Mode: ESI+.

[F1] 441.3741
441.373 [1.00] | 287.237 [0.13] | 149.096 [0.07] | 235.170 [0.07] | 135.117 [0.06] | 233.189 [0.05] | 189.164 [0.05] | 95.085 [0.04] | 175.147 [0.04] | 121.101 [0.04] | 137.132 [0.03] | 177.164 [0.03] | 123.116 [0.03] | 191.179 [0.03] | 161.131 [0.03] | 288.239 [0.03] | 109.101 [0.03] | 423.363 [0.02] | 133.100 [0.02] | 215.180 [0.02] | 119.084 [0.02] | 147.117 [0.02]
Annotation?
C30H48O2, [M+H]+: 11-oxo-alpha-amyrin or an isomer (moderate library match). C1(O)CCC2(C)C(CCC3(C)C2C(=O)C=C2C4C(C)C(C)CCC4(C)CCC23C)C1(C)C. Compound class: Lipids and lipid-like molecules / Prenol lipids. Retention 537 s.
Peaks:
441.373 C30H49O2+ (precursor)
423.363 C30H47O+ loss of H2O
287.237 C20H31O+ loss of C10H18O
235.170 C15H23O2+
233.189 C16H25O+
215.180 C16H23+
191.179 C14H23+
189.164 C14H21+
177.164 C13H21+
175.147 C13H19+
161.131 C12H17+
149.096 C10H13O+
147.117 C11H15+
137.132 C10H17+
135.117 C10H15+
133.100 C10H13+
123.116 C9H15+
121.101 C9H13+
119.084 C9H11+
109.101 C8H13+
95.085 C7H11+

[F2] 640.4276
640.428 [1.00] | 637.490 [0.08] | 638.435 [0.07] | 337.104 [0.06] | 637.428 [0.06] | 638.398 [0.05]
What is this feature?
Not annotated. Retention 525 s.

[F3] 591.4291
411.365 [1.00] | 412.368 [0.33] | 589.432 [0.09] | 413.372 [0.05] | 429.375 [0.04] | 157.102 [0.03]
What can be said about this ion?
C35H59O7+; most likely C35H58O7 as [M+H]+. No structure assigned. Estimated probability 0.95. Retention 476 s.
Peaks:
429.375 C29H49O2+ loss of C6H10O5
411.365 C29H47O+ loss of C6H12O6
Chance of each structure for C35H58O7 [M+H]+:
CCC(CCC(C)C1CCC2C3C(=O)C=C4CC(OC5OC(CO)C(O)C(O)C5O)CCC4(C)C3CCC12C)C(C)C 0.47
something else 0.53

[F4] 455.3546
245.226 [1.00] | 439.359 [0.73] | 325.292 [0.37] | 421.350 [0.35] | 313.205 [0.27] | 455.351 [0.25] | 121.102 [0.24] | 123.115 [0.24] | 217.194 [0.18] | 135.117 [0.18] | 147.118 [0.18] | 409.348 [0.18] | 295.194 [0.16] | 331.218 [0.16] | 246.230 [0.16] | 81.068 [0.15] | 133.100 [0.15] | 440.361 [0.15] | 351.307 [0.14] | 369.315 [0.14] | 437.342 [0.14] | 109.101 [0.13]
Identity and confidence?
Ion formula C30H47O3+; adduct and structure open. Estimated probability 0.94. Retention 475 s.
Peaks:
455.351 C30H47O3+ (precursor)
437.342 C30H45O2+ loss of H2O
409.348 C29H45O+ loss of CH2O2
369.315 C26H41O+ loss of C4H6O2
351.307 C26H39+ loss of C4H8O3
325.292 C24H37+ loss of C6H10O3
245.226 C18H29+
217.194 C16H25+
147.118 C11H15+
135.117 C10H15+
133.100 C10H13+
123.115 C9H15+
121.102 C9H13+
109.101 C8H13+
81.068 C6H9+

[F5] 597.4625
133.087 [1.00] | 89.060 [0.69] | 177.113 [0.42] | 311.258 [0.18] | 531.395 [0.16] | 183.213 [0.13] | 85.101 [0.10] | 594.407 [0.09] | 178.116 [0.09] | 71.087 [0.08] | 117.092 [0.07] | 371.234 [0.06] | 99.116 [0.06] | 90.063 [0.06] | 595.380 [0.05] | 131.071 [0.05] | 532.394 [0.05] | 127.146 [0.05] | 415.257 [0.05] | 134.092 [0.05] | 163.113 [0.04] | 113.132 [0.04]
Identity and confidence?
C31H65O10+; most likely C31H64O10 as [M+H]+. No structure assigned. Class: Organooxygen compounds. Estimated probability 0.93. Retention 444 s.
Peaks:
415.257 C18H39O10+ loss of C13H26
311.258 C19H35O3+
177.113 C8H17O4+
163.113 C11H15O+
133.087 C6H13O3+
131.071 C6H11O3+
127.146 C9H19+
117.092 C6H13O2+
113.132 C8H17+
99.116 C7H15+
89.060 C4H9O2+
85.101 C6H13+
Chance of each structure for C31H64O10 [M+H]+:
CCCCCCCCCCCCCOCCOCCOCCOCCOCCOCCOCCOCCOCCO 0.29
CC(C)CCCCCCCCCCOCCOCCOCCOCCOCCOCCOCCOCCOCCO 0.04
something else 0.67

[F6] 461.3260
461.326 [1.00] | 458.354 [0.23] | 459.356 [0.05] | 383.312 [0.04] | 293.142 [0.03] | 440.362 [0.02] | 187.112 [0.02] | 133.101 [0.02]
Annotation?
Not annotated. Retention 480 s.

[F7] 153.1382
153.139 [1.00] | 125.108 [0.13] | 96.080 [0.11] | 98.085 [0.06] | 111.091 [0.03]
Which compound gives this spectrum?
Ion formula C9H17N2+; adduct and structure open. Class: Azepanes. Estimated probability 1.00. Retention 696 s.
Peaks:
153.139 C9H17N2+ (precursor)
125.108 C7H13N2+ loss of C2H4
111.091 C6H11N2+ loss of C3H6
96.080 C6H10N+ loss of C3H7N

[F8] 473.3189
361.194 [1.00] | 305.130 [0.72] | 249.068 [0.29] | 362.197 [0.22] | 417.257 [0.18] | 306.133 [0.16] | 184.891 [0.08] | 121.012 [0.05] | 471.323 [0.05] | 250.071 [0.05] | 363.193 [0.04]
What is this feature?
C29H46O3P+; most likely C29H45O3P as [M+H]+. No structure assigned. Class: Benzene and substituted derivatives. Estimated probability 0.94. Retention 558 s.
Peaks:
417.257 C25H38O3P+ loss of C4H8
361.194 C21H30O3P+ loss of C8H16
305.130 C17H22O3P+ loss of C12H24
Chance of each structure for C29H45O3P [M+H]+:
CC(C)(C)c1ccc(OP(C)(=O)Oc2ccc(C(C)(C)C)cc2C(C)(C)C)c(C(C)(C)C)c1 0.25
bis(2,4-ditert-butylphenyl) methyl phosphite, COP(Oc1ccc(C(C)(C)C)cc1C(C)(C)C)Oc1ccc(C(C)(C)C)cc1C(C)(C)C 0.14
Cc1cc(C(C)(C)C)c(OP(O)Oc2ccc(C(C)(C)C)cc2C(C)(C)C)c(C(C)(C)C)c1 0.11
something else 0.50

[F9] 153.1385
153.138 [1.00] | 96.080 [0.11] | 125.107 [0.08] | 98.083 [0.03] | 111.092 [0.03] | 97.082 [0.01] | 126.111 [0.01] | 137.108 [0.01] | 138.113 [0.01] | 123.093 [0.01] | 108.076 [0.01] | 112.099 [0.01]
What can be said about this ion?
Ion formula C9H17N2+; adduct and structure open. Class: Azepanes. Estimated probability 1.00. Retention 729 s.
Peaks:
153.138 C9H17N2+ (precursor)
137.108 C8H13N2+ loss of CH4
125.107 C7H13N2+ loss of C2H4
123.093 C7H11N2+ loss of C2H6
111.092 C6H11N2+ loss of C3H6
96.080 C6H10N+ loss of C3H7N

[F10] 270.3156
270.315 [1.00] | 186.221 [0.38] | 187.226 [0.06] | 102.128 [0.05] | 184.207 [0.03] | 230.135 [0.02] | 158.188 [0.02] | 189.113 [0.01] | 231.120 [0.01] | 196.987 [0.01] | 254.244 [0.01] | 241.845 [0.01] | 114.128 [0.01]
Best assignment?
Ion formula C18H40N+; adduct and structure open. Class: Organonitrogen compounds. Estimated probability 1.00. Retention 729 s.
Peaks:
270.315 C18H40N+ (precursor)
186.221 C12H28N+ loss of C6H12
184.207 C12H26N+ loss of C6H14
158.188 C10H24N+ loss of C8H16
102.128 C6H16N+ loss of C12H24

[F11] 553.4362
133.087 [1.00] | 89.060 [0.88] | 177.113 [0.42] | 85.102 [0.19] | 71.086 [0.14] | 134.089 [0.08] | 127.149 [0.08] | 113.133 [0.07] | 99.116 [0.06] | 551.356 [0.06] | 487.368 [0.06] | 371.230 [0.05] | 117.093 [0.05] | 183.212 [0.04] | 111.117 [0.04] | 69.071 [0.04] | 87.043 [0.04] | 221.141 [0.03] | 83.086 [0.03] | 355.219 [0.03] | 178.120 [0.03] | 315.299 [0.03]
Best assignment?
C29H61O9+; most likely C29H60O9 as [M+H]+. No structure assigned. Class: Organooxygen compounds. Estimated probability 0.97. Retention 441 s.
Peaks:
371.230 C16H35O9+ loss of C13H26
177.113 C8H17O4+
133.087 C6H13O3+
127.149 C9H19+
113.133 C8H17+
111.117 C8H15+
99.116 C7H15+
89.060 C4H9O2+
85.102 C6H13+
71.086 C5H11+
Chance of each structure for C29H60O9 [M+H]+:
CCCCCCCCCCCCCOCCOCCOCCOCCOCCOCCOCCOCCO 0.28
something else 0.72

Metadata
Species: Homo sapiens
Acquired on: maXis
Study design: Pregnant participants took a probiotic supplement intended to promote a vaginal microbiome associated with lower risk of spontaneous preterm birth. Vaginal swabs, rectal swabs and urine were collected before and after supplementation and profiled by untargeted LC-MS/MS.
Treatment: after probiotic supplement
Method: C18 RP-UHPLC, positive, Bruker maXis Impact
Material: rectal swab
Clinical group: pregnant
Dataset: Seed - Probiotic Supplement During Pregnancy
